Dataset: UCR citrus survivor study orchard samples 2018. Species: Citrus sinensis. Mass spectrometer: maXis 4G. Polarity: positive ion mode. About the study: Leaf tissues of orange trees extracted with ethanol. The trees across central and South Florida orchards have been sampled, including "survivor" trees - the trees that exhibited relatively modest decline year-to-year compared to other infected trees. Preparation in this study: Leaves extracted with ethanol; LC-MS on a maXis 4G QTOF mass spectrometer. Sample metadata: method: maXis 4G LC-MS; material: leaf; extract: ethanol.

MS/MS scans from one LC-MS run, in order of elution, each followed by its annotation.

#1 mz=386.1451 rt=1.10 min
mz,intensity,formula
121.0648,88,C8H9O+
122.0676,8,
127.0405,7,
138.0916,22,C8H12NO+
145.0289,7,C9H5O2+
145.0488,5,C6H9O4+
177.0554,29,C10H9O3+
300.1450,6,C14H22NO6+
342.1531,4,
386.1453,100,C17H24NO9+ (precursor)
Annotation: Ion C17H24NO9+, likely [M+H]+ of C17H23NO9; structure open.
Candidates for C17H23NO9 [M+H]+, with the chance of each: NCCc1ccc(OC2OC(COC(=O)CC(=O)O)C(O)C(O)C2O)cc1 (in silico), p=21%; not listed, p=79%

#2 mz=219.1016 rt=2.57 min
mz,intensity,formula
128.0622,6,C10H8+•
129.0685,9,
141.0707,6,C11H9+
157.0637,8,
159.0819,9,
174.0667,24,C11H10O2+•
175.0746,7,C11H11O2+
189.0916,30,C12H13O2+
201.0911,10,C13H13O2+
219.1018,100,C13H15O3+ (precursor)
Annotation: The ion is C13H15O3+.

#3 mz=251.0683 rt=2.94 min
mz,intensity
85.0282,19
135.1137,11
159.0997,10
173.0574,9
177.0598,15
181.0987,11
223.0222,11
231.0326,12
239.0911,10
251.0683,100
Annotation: No confident match or formula.

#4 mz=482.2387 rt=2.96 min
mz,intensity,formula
212.1067,33,C14H14NO+
214.1236,30,C14H16NO+
230.1154,18,
242.1170,17,C15H16NO2+
251.0686,42,
259.0967,21,C15H15O4+
284.1653,35,C18H22NO2+
302.1758,48,C18H24NO3+
320.1869,100,C18H26NO4+
482.2402,25,C24H36NO9+ (precursor)
Annotation: Ion C24H36NO9+, likely [M+H]+ of C24H35NO9; structure open.

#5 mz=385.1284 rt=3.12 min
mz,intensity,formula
137.0607,100,C8H9O2+
138.0589,9,
167.0687,11,
175.0403,31,
177.0533,12,
181.0524,12,
191.0714,14,
207.0648,68,C11H11O4+
306.0913,14,
369.1272,20,
Annotation: The ion is C21H21O7+.

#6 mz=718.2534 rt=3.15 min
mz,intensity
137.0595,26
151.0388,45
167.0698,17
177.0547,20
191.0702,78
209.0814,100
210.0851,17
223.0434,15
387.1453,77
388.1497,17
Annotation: No annotation.

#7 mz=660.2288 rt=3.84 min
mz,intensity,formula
147.0433,21,C9H7O2+
175.0385,30,C10H7O3+
204.0656,17,C11H10NO3+
207.0662,75,C11H11O4+
274.1071,100,C15H16NO4+
275.1136,17,C12H19O7+
436.1587,23,C21H26NO9+
454.1727,18,C21H28NO10+
643.2291,12,
660.2301,49,C32H38NO14+ (precursor)
Annotation: The ion is C32H38NO14+.

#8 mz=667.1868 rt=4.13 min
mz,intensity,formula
343.0814,3,
345.2408,4,
361.0918,7,C18H17O8+
389.0858,32,C19H17O9+
390.0883,7,
404.1124,11,
419.1342,100,C21H23O9+
420.1377,23,
421.1460,5,
667.1915,11,C30H35O17+ (precursor)
Annotation: Ion C30H35O17+, likely [M+H]+ of C30H34O17; structure open. Class: Flavonoids.

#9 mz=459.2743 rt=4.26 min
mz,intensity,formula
119.0857,5,C9H11+
121.1036,8,
133.1016,4,C10H13+
157.1001,6,
170.1116,6,
229.0853,100,C14H13O3+
230.0880,24,
265.1983,5,
441.2629,10,C27H37O5+
459.2746,17,C27H39O6+ (precursor)
Annotation: The ion is C27H39O6+.
Candidates for C27H38O6 [M+H]+, with the chance of each: Ganolactone B, CC1(C2CC(=O)C3(C)C4=C(C(=O)CC23C)C2(C)CCC(O)C(C)(C)C2CC4O)CCC(=O)O1, p=14%; 20(21)-dehydrolucidenic acid N, C=C(CCC(=O)O)C1CC(=O)C2(C)C3=C(C(=O)CC12C)C1(C)CCC(O)C(C)(C)C1CC3O, p=10%; not listed, p=76%

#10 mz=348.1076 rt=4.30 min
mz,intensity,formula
261.0262,3,
272.0566,6,
276.0501,16,C13H10NO6+
300.0499,11,C15H10NO6+
303.0372,5,
315.0716,6,
318.0597,13,C15H12NO7+
333.0837,49,C16H15NO7+•
334.0873,7,
348.1091,100,C17H18NO7+ (precursor)
Annotation: Ion C17H18NO7+, likely [M+H]+ of C17H17NO7; structure open. Class: Quinolines and derivatives.
Candidates for C17H17NO7 [M+H]+, with the chance of each: 1,6-dihydroxy-2,3,4,5-tetramethoxy-10H-acridin-9-one, COc1c(OC)c(O)c2c(=O)c3ccc(O)c(OC)c3[nH]c2c1OC, p=19%; not listed, p=81%

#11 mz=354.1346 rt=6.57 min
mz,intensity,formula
242.0448,4,C13H8NO4+
284.0560,17,C15H10NO5+
296.0563,5,C16H10NO5+
298.0710,5,C16H12NO5+
322.1085,7,C19H16NO4+
324.0870,23,C18H14NO5+
325.0924,3,
338.1003,4,
339.1111,10,C19H17NO5+•
354.1349,100,C20H20NO5+ (precursor)
Annotation: The ion is C20H20NO5+.

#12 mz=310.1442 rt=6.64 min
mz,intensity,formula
183.0691,2,
211.0630,2,
226.0859,5,C14H12NO2+
239.0559,3,
254.0815,100,C15H12NO3+
255.0861,12,
291.2546,2,
310.1434,7,C19H20NO3+ (precursor)
Annotation: Ion C19H20NO3+, likely [M+H]+ of C19H19NO3; structure open.

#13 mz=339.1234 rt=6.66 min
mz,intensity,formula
165.0190,5,C8H5O4+
177.0178,11,C9H5O4+
177.0542,6,C10H9O3+
204.0435,2,
219.0659,100,C12H11O4+
220.0692,10,
310.0715,3,
337.1080,3,
337.2739,3,
339.1230,92,C20H19O5+ (precursor)
Annotation: Ion C20H19O5+, likely [M+H]+ of C20H18O5; structure open.
Candidates for C20H18O5 [M+H]+, with the chance of each: CC1(C)C=Cc2c(cc(O)c(C(=O)C=Cc3ccc(O)cc3)c2O)O1, p=8%; CC1(C)C=Cc2c(cc(O)c3c2OC(c2ccc(O)cc2)CC3=O)O1, p=4%; not listed, p=88%

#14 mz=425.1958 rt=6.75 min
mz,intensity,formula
153.0184,39,C7H5O4+
154.0202,4,
201.0912,20,C13H13O2+
255.1382,7,C17H19O2+
257.1540,100,C17H21O2+
258.1584,19,
299.1645,12,C19H23O3+
369.1356,4,
407.1862,7,C25H27O5+
425.1960,11,C25H29O6+ (precursor)
Annotation: Ion C25H29O6+, likely [M+H]+ of C25H28O6; structure open.
Candidates for C25H28O6 [M+H]+, with the chance of each: Sigmoidin A, CC(C)=CCc1cc(C2CC(=O)c3c(O)cc(O)cc3O2)c(CC=C(C)C)c(O)c1O, p=27%; C=C(C)CCc1cc(C=CC(=O)c2c(O)cc(O)cc2O)c(CCC(=C)C)c(O)c1O, p=8%; not listed, p=65%

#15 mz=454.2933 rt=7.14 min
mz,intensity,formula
133.1007,12,C10H13+
161.1393,15,
198.0894,12,C6H17NO4P+
229.0836,44,C7H18O6P+
313.2755,100,
314.2808,38,
314.3393,12,
386.1183,12,
436.2804,24,
454.2941,66,C21H45NO7P+ (precursor)
Annotation: LPE 16:0, C21H44NO7P, [M+H]+; lysophosphatidylethanolamine by its class-specific fragments. Branching and the place of the chain on the backbone are not determined.

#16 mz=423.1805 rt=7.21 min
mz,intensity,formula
165.0185,9,C8H5O4+
177.0184,6,C9H5O4+
219.0657,54,C12H11O4+
220.0682,8,
231.0666,6,
245.0808,23,C14H13O4+
273.1132,11,C16H17O4+
405.1692,100,C25H25O5+
406.1735,22,
423.1803,38,C25H27O6+ (precursor)
Annotation: Ion C25H27O6+, likely [M+H]+ of C25H26O6; structure open. Class: Flavonoids.
Candidates for C25H26O6 [M+H]+, with the chance of each: C=C(C)C(O)Cc1cc(C2CC(=O)c3c(O)cc4c(c3O2)C=CC(C)(C)O4)ccc1O (in silico), p=15%; not listed, p=85%

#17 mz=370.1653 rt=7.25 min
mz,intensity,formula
242.0440,6,C13H8NO4+
256.0617,5,
258.0754,5,C14H12NO4+
286.0704,25,C15H12NO5+
287.0743,7,
310.0690,6,
312.0872,19,C17H14NO5+
313.0907,4,
340.1159,10,
370.1653,100,C21H24NO5+ (precursor)
Annotation: Ion C21H24NO5+, likely [M+H]+ of C21H23NO5; structure open. Class: Quinolines and derivatives.

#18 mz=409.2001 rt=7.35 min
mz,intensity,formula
123.0079,5,
165.0190,100,C8H5O4+
166.0220,8,
183.0291,9,C8H7O5+
193.0505,5,C10H9O4+
219.0664,5,
353.1400,49,
354.1427,11,
407.1852,3,
409.2027,48,C25H29O5+ (precursor)
Annotation: Ion C25H29O5+, likely [M+H]+ of C25H28O5; structure open. Class: Flavonoids.
Candidates for C25H28O5 [M+H]+, with the chance of each: CC(C)=CCc1cc(C2COc3cc(O)c(CC=C(C)C)c(O)c3C2=O)ccc1O, p=15%; Euchrenone a16, CC(C)=CCc1c(O)cc(O)c2c1OC(c1ccc3c(c1)CCC(C)(C)O3)CC2=O, p=7%; Euchrestaflavanone A, CC(C)=CCc1cc(C2CC(=O)c3c(O)cc(O)c(CC=C(C)C)c3O2)ccc1O, p=7%; not listed, p=71%

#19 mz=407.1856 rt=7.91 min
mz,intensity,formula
165.0191,10,C8H5O4+
296.0672,7,C17H12O5+•
297.0721,3,
309.0761,4,C18H13O5+
321.0757,3,C19H13O5+
333.1133,3,C21H17O4+
351.1237,26,C21H19O5+
352.1270,6,
353.1383,11,C21H21O5+
407.1866,100,C25H27O5+ (precursor)
Annotation: Ion C25H27O5+, likely [M+H]+ of C25H26O5; structure open. Class: Flavonoids.

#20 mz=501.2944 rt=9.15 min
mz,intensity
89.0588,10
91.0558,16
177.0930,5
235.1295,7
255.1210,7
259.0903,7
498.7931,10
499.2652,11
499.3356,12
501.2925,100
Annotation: No confident match or formula.
